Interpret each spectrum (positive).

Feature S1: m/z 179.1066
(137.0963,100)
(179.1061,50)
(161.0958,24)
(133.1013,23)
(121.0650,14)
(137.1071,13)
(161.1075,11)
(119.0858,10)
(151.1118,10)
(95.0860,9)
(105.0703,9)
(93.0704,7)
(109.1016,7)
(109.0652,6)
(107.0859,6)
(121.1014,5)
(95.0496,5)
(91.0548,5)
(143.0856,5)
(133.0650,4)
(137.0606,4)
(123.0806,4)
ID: Composition C11H15O2+; not identified further. Likely class: Organooxygen compounds. Estimated probability 1.00. RT = 4.6 min.
Fragment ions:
91.0548 = C7H7+ (C4H8O2 lost)
93.0704 = C7H9+ (C4H6O2 lost)
95.0496 = C6H7O+ (C5H8O lost)
95.0860 = C7H11+ (C4H4O2 lost)
105.0703 = C8H9+ (C3H6O2 lost)
107.0859 = C8H11+ (C3H4O2 lost)
109.0652 = C7H9O+ (C4H6O lost)
109.1016 = C8H13+ (C3H2O2 lost)
119.0858 = C9H11+ (C2H4O2 lost)
121.0650 = C8H9O+ (C3H6O lost)
133.0650 = C9H9O+ (C2H6O lost)
137.0606 = C8H9O2+ (C3H6 lost)
143.0856 = C11H11+ (2 H2O lost)
151.1118 = C10H15O+ (CO lost)
161.0958 = C11H13O+ (H2O lost)
179.1061 = precursor

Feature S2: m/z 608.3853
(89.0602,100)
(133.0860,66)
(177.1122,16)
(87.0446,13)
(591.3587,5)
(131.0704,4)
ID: Formula C26H54O14, ion [M+NH4]+. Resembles HO-PEG13-OH (OCCOCCOCCOCCOCCOCCOCCOCCOCCOCCOCCOCCOCCO) but not peak for peak; possibly an isomer. RT = 4.6 min.
Fragment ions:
87.0446 = C4H7O2+
89.0602 = C4H9O2+
177.1122 = C8H17O4+

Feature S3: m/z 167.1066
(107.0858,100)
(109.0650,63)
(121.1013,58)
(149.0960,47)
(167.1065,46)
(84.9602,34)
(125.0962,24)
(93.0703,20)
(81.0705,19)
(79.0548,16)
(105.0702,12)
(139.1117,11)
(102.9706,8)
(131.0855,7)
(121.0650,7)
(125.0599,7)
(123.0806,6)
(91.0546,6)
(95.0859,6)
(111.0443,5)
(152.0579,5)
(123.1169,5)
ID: Composition C10H15O2+; not identified further. Estimated probability 1.00. RT = 4.6 min.
Fragment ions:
79.0548 = C6H7+ (C4H8O2 lost)
81.0705 = C6H9+ (C4H6O2 lost)
91.0546 = C7H7+ (C3H8O2 lost)
93.0703 = C7H9+ (C3H6O2 lost)
95.0859 = C7H11+ (C3H4O2 lost)
105.0702 = C8H9+ (C2H6O2 lost)
107.0858 = C8H11+ (C2H4O2 lost)
109.0650 = C7H9O+ (C3H6O lost)
111.0443 = C6H7O2+ (C4H8 lost)
121.0650 = C8H9O+ (C2H6O lost)
123.1169 = C9H15+ (CO2 lost)
125.0599 = C7H9O2+ (C3H6 lost)
125.0962 = C8H13O+ (C2H2O lost)
131.0855 = C10H11+ (2 H2O lost)
139.1117 = C9H15O+ (CO lost)
167.1065 = precursor

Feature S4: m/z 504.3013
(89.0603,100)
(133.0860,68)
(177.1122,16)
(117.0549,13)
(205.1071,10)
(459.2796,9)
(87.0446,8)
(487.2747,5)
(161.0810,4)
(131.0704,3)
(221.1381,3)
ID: C21H46NO12+; most likely C21H42O12 as [M+NH4]+. No structure assigned. Likely class: Carboxylic acids and derivatives. Estimated probability 0.98. RT = 4.6 min.
Candidates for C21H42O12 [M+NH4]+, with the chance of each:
0.15 O=C(O)CCOCCOCCOCCOCCOCCOCCOCCOCCOCCO
0.07 COC(=O)COCCOCCOCCOCCOCCOCCOCCOCCOCCO
0.78 not listed
Fragment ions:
87.0446 = C4H7O2+
89.0603 = C4H9O2+
117.0549 = C5H9O3+
177.1122 = C8H17O4+
205.1071 = C9H17O5+

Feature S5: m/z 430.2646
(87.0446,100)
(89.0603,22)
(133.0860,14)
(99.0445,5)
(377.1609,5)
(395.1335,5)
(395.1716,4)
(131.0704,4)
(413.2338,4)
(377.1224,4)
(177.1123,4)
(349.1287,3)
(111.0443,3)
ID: C18H40NO10+; most likely C18H36O10 as [M+NH4]+. No structure assigned. Estimated probability 0.97. RT = 4.6 min.
Candidates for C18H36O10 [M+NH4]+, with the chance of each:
0.10 CC(=O)OCCOCCOCCOCCOCCOCCOCCOCCO (in silico)
0.03 COC(=O)CCOCCOCCOCCOCCOCCOCCOCCO
0.03 OCCOCCOCCOCCOC=COCCOCCOCCOCCO (in silico)
0.84 not listed
Fragment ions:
87.0446 = C4H7O2+
89.0603 = C4H9O2+
99.0445 = C5H7O2+
131.0704 = C6H11O3+

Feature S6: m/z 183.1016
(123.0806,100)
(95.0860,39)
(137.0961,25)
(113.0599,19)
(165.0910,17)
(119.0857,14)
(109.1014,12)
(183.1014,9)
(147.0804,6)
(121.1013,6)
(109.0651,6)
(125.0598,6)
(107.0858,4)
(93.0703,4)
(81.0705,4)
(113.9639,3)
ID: Composition C10H15O3+; not identified further. Estimated probability 1.00. RT = 4.7 min.
Fragment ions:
95.0860 = C7H11+ (C3H4O3 lost)
109.0651 = C7H9O+ (C3H6O2 lost)
109.1014 = C8H13+ (C2H2O3 lost)
113.0599 = C6H9O2+ (C4H6O lost)
119.0857 = C9H11+ (CH2O2 + H2O lost)
125.0598 = C7H9O2+ (C3H6O lost)
147.0804 = C10H11O+ (2 H2O lost)
165.0910 = C10H13O2+ (H2O lost)
183.1014 = precursor

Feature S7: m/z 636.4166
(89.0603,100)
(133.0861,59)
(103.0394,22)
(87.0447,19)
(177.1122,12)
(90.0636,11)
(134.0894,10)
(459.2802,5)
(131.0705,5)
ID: C28H62NO14+; most likely C28H58O14 as [M+NH4]+. No structure assigned. Likely class: Organooxygen compounds. Estimated probability 0.92. RT = 4.7 min.
Candidates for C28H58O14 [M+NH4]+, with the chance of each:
0.19 CCOCCOCCOCCOCCOCCOCCOCCOCCOCCOCCOCCOCCOCCO
0.13 OCCOCCOCCOCCOCCOCCOCCCCOCCOCCOCCOCCOCCOCCO (in silico)
0.68 not listed
Fragment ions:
87.0447 = C4H7O2+
89.0603 = C4H9O2+
103.0394 = C4H7O3+
131.0705 = C6H11O3+
177.1122 = C8H17O4+
459.2802 = C20H43O11+ (C8H19NO3 lost)

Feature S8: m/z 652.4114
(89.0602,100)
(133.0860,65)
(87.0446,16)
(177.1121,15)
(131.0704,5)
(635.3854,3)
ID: Formula C28H58O15, ion [M+NH4]+. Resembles HO-PEG14-OH (OCCOCCOCCOCCOCCOCCOCCOCCOCCOCCOCCOCCOCCOCCO) but not peak for peak; possibly an isomer. RT = 4.7 min.
Fragment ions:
87.0446 = C4H7O2+
89.0602 = C4H9O2+
131.0704 = C6H11O3+
177.1121 = C8H17O4+
635.3854 = C28H59O15+ (NH3 lost)

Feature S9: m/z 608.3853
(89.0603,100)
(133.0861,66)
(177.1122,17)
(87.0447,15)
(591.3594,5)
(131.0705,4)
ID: Formula C26H54O14, ion [M+NH4]+. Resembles HO-PEG13-OH (OCCOCCOCCOCCOCCOCCOCCOCCOCCOCCOCCOCCOCCO) but not peak for peak; possibly an isomer. RT = 4.7 min.
Fragment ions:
87.0447 = C4H7O2+
89.0603 = C4H9O2+
177.1122 = C8H17O4+

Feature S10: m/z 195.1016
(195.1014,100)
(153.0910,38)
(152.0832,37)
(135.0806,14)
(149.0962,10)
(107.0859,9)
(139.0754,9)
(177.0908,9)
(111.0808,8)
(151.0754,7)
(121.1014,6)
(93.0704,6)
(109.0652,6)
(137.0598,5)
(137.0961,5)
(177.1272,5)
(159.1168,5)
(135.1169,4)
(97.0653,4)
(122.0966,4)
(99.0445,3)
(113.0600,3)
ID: Composition C11H15O3+; not identified further. Estimated probability 1.00. RT = 4.7 min.
Fragment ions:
93.0704 = C7H9+ (C4H6O3 lost)
97.0653 = C6H9O+ (C5H6O2 lost)
99.0445 = C5H7O2+ (C6H8O lost)
107.0859 = C8H11+ (C3H4O3 lost)
109.0652 = C7H9O+ (C4H6O2 lost)
111.0808 = C7H11O+ (C4H4O2 lost)
113.0600 = C6H9O2+ (C5H6O lost)
137.0598 = C8H9O2+ (C3H6O lost)
139.0754 = C8H11O2+ (C3H4O lost)
151.0754 = C9H11O2+ (C2H4O lost)
152.0832 = C9H12O2+•
153.0910 = C9H13O2+ (C2H2O lost)
177.0908 = C11H13O2+ (H2O lost)
195.1014 = precursor

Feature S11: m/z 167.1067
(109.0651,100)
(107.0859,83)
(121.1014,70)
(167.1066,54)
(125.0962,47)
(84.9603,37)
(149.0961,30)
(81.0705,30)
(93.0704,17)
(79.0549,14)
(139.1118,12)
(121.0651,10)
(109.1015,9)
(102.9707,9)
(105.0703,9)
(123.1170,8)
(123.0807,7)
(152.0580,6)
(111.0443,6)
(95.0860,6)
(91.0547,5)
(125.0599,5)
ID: Composition C10H15O2+; not identified further. Estimated probability 1.00. RT = 4.7 min.
Fragment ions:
79.0549 = C6H7+ (C4H8O2 lost)
81.0705 = C6H9+ (C4H6O2 lost)
91.0547 = C7H7+ (C3H8O2 lost)
93.0704 = C7H9+ (C3H6O2 lost)
95.0860 = C7H11+ (C3H4O2 lost)
105.0703 = C8H9+ (C2H6O2 lost)
107.0859 = C8H11+ (C2H4O2 lost)
109.0651 = C7H9O+ (C3H6O lost)
109.1015 = C8H13+ (C2H2O2 lost)
111.0443 = C6H7O2+ (C4H8 lost)
121.0651 = C8H9O+ (C2H6O lost)
123.1170 = C9H15+ (CO2 lost)
125.0599 = C7H9O2+ (C3H6 lost)
125.0962 = C8H13O+ (C2H2O lost)
139.1118 = C9H15O+ (CO lost)
167.1066 = precursor

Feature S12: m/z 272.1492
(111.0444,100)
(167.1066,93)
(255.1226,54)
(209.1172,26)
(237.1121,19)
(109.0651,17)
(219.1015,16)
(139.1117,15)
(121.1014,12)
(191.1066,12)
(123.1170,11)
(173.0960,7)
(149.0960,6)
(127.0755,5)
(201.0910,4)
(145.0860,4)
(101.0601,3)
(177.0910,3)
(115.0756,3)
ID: C13H22NO5+; most likely C13H18O5 as [M+NH4]+. No structure assigned. Estimated probability 0.98. RT = 4.7 min.
Fragment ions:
109.0651 = C7H9O+ (C6H13NO4 lost)
111.0444 = C6H7O2+ (C7H15NO3 lost)
123.1170 = C9H15+ (C4H7NO5 lost)
127.0755 = C7H11O2+ (C6H11NO3 lost)
139.1117 = C9H15O+ (C4H7NO4 lost)
167.1066 = C10H15O2+ (C3H7NO3 lost)
173.0960 = C12H13O+ (CH9NO4 lost)
191.1066 = C12H15O2+ (CH7NO3 lost)
201.0910 = C13H13O2+ (H9NO3 lost)
209.1172 = C12H17O3+ (CH5NO2 lost)
219.1015 = C13H15O3+ (2 H2O + NH3 lost)
237.1121 = C13H17O4+ (H2O + NH3 lost)
255.1226 = C13H19O5+ (NH3 lost)

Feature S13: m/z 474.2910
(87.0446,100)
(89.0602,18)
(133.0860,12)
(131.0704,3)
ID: C20H44NO11+; most likely C20H40O11 as [M+NH4]+. No structure assigned. Likely class: Organooxygen compounds. Estimated probability 1.00. RT = 4.8 min.
Candidates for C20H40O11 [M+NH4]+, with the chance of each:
0.23 CC(=O)OCCOCCOCCOCCOCCOCCOCCOCCOCCO (in silico)
0.77 not listed
Fragment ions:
87.0446 = C4H7O2+
89.0602 = C4H9O2+

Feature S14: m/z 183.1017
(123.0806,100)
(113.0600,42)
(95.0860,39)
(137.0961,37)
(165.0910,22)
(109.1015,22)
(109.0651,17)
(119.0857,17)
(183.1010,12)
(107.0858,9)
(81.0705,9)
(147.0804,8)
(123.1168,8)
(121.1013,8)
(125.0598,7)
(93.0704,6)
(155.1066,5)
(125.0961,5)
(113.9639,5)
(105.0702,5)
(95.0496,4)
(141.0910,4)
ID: Level 3: related to the [M+H]+ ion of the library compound, COc1ccc(OC)c(CCN)c1, with +O -HN (+0.9840 Da). Formula C10H14O3, [M+H]+. Treat the relationship as a lead only. RT = 4.8 min.
Fragment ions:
81.0705 = C6H9+ (C4H6O3 lost)
93.0704 = C7H9+ (C3H6O3 lost)
95.0860 = C7H11+ (C3H4O3 lost)
105.0702 = C8H9+ (C2H6O3 lost)
107.0858 = C8H11+ (C2H4O3 lost)
109.0651 = C7H9O+ (C3H6O2 lost)
109.1015 = C8H13+ (C2H2O3 lost)
113.0600 = C6H9O2+ (C4H6O lost)
119.0857 = C9H11+ (CH2O2 + H2O lost)
125.0598 = C7H9O2+ (C3H6O lost)
125.0961 = C8H13O+ (C2H2O2 lost)
141.0910 = C8H13O2+ (C2H2O lost)
147.0804 = C10H11O+ (2 H2O lost)
165.0910 = C10H13O2+ (H2O lost)
183.1010 = precursor

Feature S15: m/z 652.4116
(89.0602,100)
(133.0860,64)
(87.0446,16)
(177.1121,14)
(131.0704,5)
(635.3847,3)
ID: Tentative: HO-PEG14-OH (C28H58O15, [M+NH4]+), OCCOCCOCCOCCOCCOCCOCCOCCOCCOCCOCCOCCOCCOCCO, or a close isomer. RT = 4.8 min.
Fragment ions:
87.0446 = C4H7O2+
89.0602 = C4H9O2+
131.0704 = C6H11O3+
177.1121 = C8H17O4+

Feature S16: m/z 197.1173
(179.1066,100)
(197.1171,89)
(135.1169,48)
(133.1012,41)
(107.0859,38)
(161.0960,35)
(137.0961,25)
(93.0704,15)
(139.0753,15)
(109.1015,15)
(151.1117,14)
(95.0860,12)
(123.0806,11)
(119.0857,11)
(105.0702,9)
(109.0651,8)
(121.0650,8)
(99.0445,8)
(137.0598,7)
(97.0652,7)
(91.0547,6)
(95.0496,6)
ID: Level 2: Loliolide | C11H16O3 | [M+H]+ | C1(=O)C=C2C(C)(C)CC(O)CC2(C)O1. Belongs to Organoheterocyclic compounds > Benzofurans. RT = 4.8 min.
Fragment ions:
91.0547 = C7H7+ (C4H10O3 lost)
93.0704 = C7H9+ (C4H8O3 lost)
95.0496 = C6H7O+ (C5H10O2 lost)
95.0860 = C7H11+ (C4H6O3 lost)
99.0445 = C5H7O2+ (C6H10O lost)
105.0702 = C8H9+ (C3H8O3 lost)
107.0859 = C8H11+ (C3H6O3 lost)
109.0651 = C7H9O+ (C4H8O2 lost)
109.1015 = C8H13+ (C3H4O3 lost)
119.0857 = C9H11+ (C2H6O3 lost)
121.0650 = C8H9O+ (C3H8O2 lost)
135.1169 = C10H15+ (CH2O3 lost)
137.0598 = C8H9O2+ (C3H8O lost)
151.1117 = C10H15O+ (CH2O2 lost)
161.0960 = C11H13O+ (2 H2O lost)
179.1066 = C11H15O2+ (H2O lost)
197.1171 = precursor

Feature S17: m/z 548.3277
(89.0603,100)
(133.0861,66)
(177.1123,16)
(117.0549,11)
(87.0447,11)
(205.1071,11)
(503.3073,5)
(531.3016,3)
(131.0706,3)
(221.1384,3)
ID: C23H50NO13+; most likely C23H46O13 as [M+NH4]+. No structure assigned. Likely class: Carboxylic acids and derivatives. Estimated probability 0.99. RT = 4.8 min.
Candidates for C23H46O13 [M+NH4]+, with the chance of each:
0.20 O=C(O)CCOCCOCCOCCOCCOCCOCCOCCOCCOCCOCCO
0.12 COC(=O)COCCOCCOCCOCCOCCOCCOCCOCCOCCOCCO
0.11 O=COCCOCCOCCOCCOCCOCCOCCOCCOCCOCCOCCO (in silico)
0.57 not listed
Fragment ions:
87.0447 = C4H7O2+
89.0603 = C4H9O2+
117.0549 = C5H9O3+
177.1123 = C8H17O4+
205.1071 = C9H17O5+
503.3073 = C22H47O12+ (CH3NO lost)

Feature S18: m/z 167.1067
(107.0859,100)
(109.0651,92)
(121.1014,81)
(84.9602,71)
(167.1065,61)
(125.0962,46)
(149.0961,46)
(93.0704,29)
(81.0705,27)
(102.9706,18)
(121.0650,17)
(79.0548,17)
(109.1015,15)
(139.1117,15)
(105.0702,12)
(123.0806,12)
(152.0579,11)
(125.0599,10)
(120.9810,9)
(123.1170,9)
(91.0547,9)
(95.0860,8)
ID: Composition C10H15O2+; not identified further. Estimated probability 1.00. RT = 4.8 min.
Fragment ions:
79.0548 = C6H7+ (C4H8O2 lost)
81.0705 = C6H9+ (C4H6O2 lost)
91.0547 = C7H7+ (C3H8O2 lost)
93.0704 = C7H9+ (C3H6O2 lost)
95.0860 = C7H11+ (C3H4O2 lost)
105.0702 = C8H9+ (C2H6O2 lost)
107.0859 = C8H11+ (C2H4O2 lost)
109.0651 = C7H9O+ (C3H6O lost)
109.1015 = C8H13+ (C2H2O2 lost)
121.0650 = C8H9O+ (C2H6O lost)
123.1170 = C9H15+ (CO2 lost)
125.0599 = C7H9O2+ (C3H6 lost)
125.0962 = C8H13O+ (C2H2O lost)
139.1117 = C9H15O+ (CO lost)
167.1065 = precursor

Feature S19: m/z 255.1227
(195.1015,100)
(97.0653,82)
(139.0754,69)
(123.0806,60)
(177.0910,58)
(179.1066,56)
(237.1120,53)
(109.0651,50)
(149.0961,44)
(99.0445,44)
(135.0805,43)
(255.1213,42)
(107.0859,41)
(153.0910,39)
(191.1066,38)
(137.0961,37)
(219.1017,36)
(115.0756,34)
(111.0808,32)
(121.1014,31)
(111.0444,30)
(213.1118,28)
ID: Composition C13H19O5+; not identified further. Estimated probability 0.99. RT = 4.9 min.
Fragment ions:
97.0653 = C6H9O+ (C7H10O4 lost)
99.0445 = C5H7O2+ (C8H12O3 lost)
107.0859 = C8H11+ (C5H8O5 lost)
109.0651 = C7H9O+ (C6H10O4 lost)
111.0444 = C6H7O2+ (C7H12O3 lost)
111.0808 = C7H11O+ (C6H8O4 lost)
115.0756 = C6H11O2+ (C7H8O3 lost)
139.0754 = C8H11O2+ (C5H8O3 lost)
153.0910 = C9H13O2+ (C4H6O3 lost)
177.0910 = C11H13O2+ (C2H6O3 lost)
179.1066 = C11H15O2+ (C2H4O3 lost)
191.1066 = C12H15O2+ (CH2O2 + H2O lost)
195.1015 = C11H15O3+ (C2H4O2 lost)
213.1118 = C11H17O4+ (C2H2O lost)
219.1017 = C13H15O3+ (2 H2O lost)
237.1120 = C13H17O4+ (H2O lost)
255.1213 = precursor

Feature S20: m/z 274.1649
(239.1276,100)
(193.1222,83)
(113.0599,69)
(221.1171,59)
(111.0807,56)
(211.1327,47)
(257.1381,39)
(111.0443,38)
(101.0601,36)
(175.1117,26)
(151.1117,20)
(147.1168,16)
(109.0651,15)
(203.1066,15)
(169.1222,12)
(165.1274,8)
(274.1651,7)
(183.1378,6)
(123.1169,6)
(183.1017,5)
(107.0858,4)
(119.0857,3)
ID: C13H24NO5+; most likely C13H20O5 as [M+NH4]+. No structure assigned. Estimated probability 0.99. RT = 4.9 min.
Candidates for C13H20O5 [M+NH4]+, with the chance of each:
0.37 CC1CC(C)(C2OC(=O)C(C)C(O)C2C)OC1=O
0.08 CC(=O)C1(C)CC2(O)CC(C)(C(C)=O)OC2(C)O1
0.55 not listed
Fragment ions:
101.0601 = C5H9O2+ (C8H15NO3 lost)
109.0651 = C7H9O+ (C6H15NO4 lost)
111.0443 = C6H7O2+ (C7H17NO3 lost)
111.0807 = C7H11O+ (C6H13NO4 lost)
113.0599 = C6H9O2+ (C7H15NO3 lost)
123.1169 = C9H15+ (C4H9NO5 lost)
147.1168 = C11H15+ (C2H9NO5 lost)
151.1117 = C10H15O+ (C3H9NO4 lost)
165.1274 = C11H17O+ (C2H7NO4 lost)
169.1222 = C10H17O2+ (C3H7NO3 lost)
175.1117 = C12H15O+ (CH9NO4 lost)
183.1017 = C10H15O3+ (C3H9NO2 lost)
183.1378 = C11H19O2+ (C2H5NO3 lost)
193.1222 = C12H17O2+ (CH7NO3 lost)
203.1066 = C13H15O2+ (H9NO3 lost)
211.1327 = C12H19O3+ (CH5NO2 lost)
221.1171 = C13H17O3+ (2 H2O + NH3 lost)
239.1276 = C13H19O4+ (H2O + NH3 lost)
257.1381 = C13H21O5+ (NH3 lost)
274.1651 = precursor

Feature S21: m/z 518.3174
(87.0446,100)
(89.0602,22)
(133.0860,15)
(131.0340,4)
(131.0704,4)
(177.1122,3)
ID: C22H48NO12+; most likely C22H44O12 as [M+NH4]+. No structure assigned. Likely class: Carboxylic acids and derivatives. Estimated probability 1.00. RT = 5.0 min.
Candidates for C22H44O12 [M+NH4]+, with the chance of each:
0.21 CC(=O)OCCOCCOCCOCCOCCOCCOCCOCCOCCOCCO (in silico)
0.03 COC(=O)CCOCCOCCOCCOCCOCCOCCOCCOCCOCCO
0.76 not listed
Fragment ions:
87.0446 = C4H7O2+
89.0602 = C4H9O2+

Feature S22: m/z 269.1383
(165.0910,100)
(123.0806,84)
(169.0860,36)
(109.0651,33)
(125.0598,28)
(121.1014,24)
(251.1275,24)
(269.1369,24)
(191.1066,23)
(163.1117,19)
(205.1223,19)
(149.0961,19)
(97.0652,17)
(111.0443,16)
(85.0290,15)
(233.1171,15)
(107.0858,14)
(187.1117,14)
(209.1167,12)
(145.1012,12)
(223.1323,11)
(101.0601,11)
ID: Composition C14H21O5+; not identified further. Estimated probability 0.99. RT = 5.0 min.
Fragment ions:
85.0290 = C4H5O2+ (C10H16O3 lost)
97.0652 = C6H9O+ (C8H12O4 lost)
101.0601 = C5H9O2+ (C9H12O3 lost)
107.0858 = C8H11+ (C6H10O5 lost)
109.0651 = C7H9O+ (C7H12O4 lost)
111.0443 = C6H7O2+ (C8H14O3 lost)
125.0598 = C7H9O2+ (C7H12O3 lost)
145.1012 = C11H13+ (C3H8O5 lost)
163.1117 = C11H15O+ (C3H6O4 lost)
165.0910 = C10H13O2+ (C4H8O3 lost)
169.0860 = C9H13O3+ (C5H8O2 lost)
187.1117 = C13H15O+ (CH6O4 lost)
191.1066 = C12H15O2+ (C2H6O3 lost)
205.1223 = C13H17O2+ (CH2O2 + H2O lost)
233.1171 = C14H17O3+ (2 H2O lost)
269.1369 = precursor

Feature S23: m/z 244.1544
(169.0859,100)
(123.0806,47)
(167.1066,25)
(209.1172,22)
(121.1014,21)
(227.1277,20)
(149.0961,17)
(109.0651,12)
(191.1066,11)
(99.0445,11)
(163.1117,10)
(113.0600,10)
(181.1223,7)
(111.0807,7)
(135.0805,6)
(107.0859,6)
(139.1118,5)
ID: C12H22NO4+; most likely C12H18O4 as [M+NH4]+. No structure assigned. Estimated probability 0.97. RT = 5.0 min.
Fragment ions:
99.0445 = C5H7O2+ (C7H15NO2 lost)
107.0859 = C8H11+ (C4H11NO4 lost)
109.0651 = C7H9O+ (C5H13NO3 lost)
111.0807 = C7H11O+ (C5H11NO3 lost)
113.0600 = C6H9O2+ (C6H13NO2 lost)
139.1118 = C9H15O+ (C3H7NO3 lost)
163.1117 = C11H15O+ (CH7NO3 lost)
167.1066 = C10H15O2+ (C2H7NO2 lost)
169.0859 = C9H13O3+ (C3H9NO lost)
181.1223 = C11H17O2+ (CH5NO2 lost)
191.1066 = C12H15O2+ (2 H2O + NH3 lost)
209.1172 = C12H17O3+ (H2O + NH3 lost)
227.1277 = C12H19O4+ (NH3 lost)

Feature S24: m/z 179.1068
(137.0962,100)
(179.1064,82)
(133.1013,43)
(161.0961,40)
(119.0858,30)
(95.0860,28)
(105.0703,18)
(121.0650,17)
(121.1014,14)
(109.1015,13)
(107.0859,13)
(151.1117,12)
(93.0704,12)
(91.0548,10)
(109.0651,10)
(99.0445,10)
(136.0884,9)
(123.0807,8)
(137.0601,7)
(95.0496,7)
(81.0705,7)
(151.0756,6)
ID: Composition C11H15O2+; not identified further. Likely class: Organooxygen compounds. Estimated probability 1.00. RT = 5.0 min.
Fragment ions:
81.0705 = C6H9+ (C5H6O2 lost)
91.0548 = C7H7+ (C4H8O2 lost)
93.0704 = C7H9+ (C4H6O2 lost)
95.0496 = C6H7O+ (C5H8O lost)
95.0860 = C7H11+ (C4H4O2 lost)
99.0445 = C5H7O2+ (C6H8 lost)
105.0703 = C8H9+ (C3H6O2 lost)
107.0859 = C8H11+ (C3H4O2 lost)
109.0651 = C7H9O+ (C4H6O lost)
109.1015 = C8H13+ (C3H2O2 lost)
119.0858 = C9H11+ (C2H4O2 lost)
121.0650 = C8H9O+ (C3H6O lost)
137.0601 = C8H9O2+ (C3H6 lost)
151.0756 = C9H11O2+ (C2H4 lost)
151.1117 = C10H15O+ (CO lost)
161.0961 = C11H13O+ (H2O lost)
179.1064 = precursor

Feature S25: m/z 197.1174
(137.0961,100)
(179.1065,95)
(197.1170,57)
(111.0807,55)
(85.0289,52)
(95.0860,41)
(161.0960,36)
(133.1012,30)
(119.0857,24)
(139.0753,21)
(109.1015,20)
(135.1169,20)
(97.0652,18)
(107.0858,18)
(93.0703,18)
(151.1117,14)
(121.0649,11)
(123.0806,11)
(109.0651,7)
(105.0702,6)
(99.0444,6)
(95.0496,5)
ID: C11H17O3+; most likely C11H16O3 as [M+H]+. No structure assigned. Estimated probability 0.76. RT = 5.0 min.
Candidates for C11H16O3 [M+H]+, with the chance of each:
0.15 Loliolide, CC1(C)CC(O)CC2(C)OC(=O)C=C12
0.85 not listed
Fragment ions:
85.0289 = C4H5O2+ (C7H12O lost)
93.0703 = C7H9+ (C4H8O3 lost)
95.0496 = C6H7O+ (C5H10O2 lost)
95.0860 = C7H11+ (C4H6O3 lost)
97.0652 = C6H9O+ (C5H8O2 lost)
99.0444 = C5H7O2+ (C6H10O lost)
105.0702 = C8H9+ (C3H8O3 lost)
107.0858 = C8H11+ (C3H6O3 lost)
109.0651 = C7H9O+ (C4H8O2 lost)
109.1015 = C8H13+ (C3H4O3 lost)
111.0807 = C7H11O+ (C4H6O2 lost)
119.0857 = C9H11+ (C2H6O3 lost)
121.0649 = C8H9O+ (C3H8O2 lost)
135.1169 = C10H15+ (CH2O3 lost)
139.0753 = C8H11O2+ (C3H6O lost)
151.1117 = C10H15O+ (CH2O2 lost)
161.0960 = C11H13O+ (2 H2O lost)
179.1065 = C11H15O2+ (H2O lost)
197.1170 = precursor

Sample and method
Source given for the study: environmental samples
Instrument: Q Exactive
Extract: PPL solid-phase extraction
Material: seawater dissolved organic matter
Project: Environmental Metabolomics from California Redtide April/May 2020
